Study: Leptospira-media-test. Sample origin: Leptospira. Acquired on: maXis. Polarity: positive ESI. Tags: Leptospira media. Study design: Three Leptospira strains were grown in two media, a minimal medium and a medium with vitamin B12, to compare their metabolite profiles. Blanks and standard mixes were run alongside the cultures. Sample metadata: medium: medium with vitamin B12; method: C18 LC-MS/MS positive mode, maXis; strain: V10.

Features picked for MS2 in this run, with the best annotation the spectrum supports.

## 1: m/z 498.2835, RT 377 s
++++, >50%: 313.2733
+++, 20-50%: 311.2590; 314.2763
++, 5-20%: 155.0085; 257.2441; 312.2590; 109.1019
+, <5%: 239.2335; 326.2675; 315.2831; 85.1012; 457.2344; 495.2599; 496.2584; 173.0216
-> Fragment formulas: 313.2733 C19H37O3+, 311.2590 C19H35O3+, 109.1019 C8H13+. Ion formula C22H45NO9P+; adduct and structure open. Class: Glycerophospholipids. Confidence 0.99.

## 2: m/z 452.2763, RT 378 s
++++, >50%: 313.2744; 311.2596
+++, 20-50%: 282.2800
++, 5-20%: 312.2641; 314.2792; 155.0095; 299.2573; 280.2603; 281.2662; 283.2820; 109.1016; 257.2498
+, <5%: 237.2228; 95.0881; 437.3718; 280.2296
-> Assigned ions: 313.2744 C19H37O3+, 299.2573 C18H35O3+, 282.2800 C18H36NO+, 155.0095 C3H8O5P+. Lipid: LPE 16:1 (C21H42NO7P, [M+H]+). The chain is known only by its carbons and double bonds.

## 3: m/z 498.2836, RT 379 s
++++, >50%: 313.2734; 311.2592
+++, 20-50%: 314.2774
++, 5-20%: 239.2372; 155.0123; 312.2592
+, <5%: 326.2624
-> Assigned ions: 313.2734 C19H37O3+, 311.2592 C19H35O3+, 239.2372 C16H31O+. Ion formula C22H45NO9P+; adduct and structure open. Class: Glycerophospholipids. Confidence 0.99.
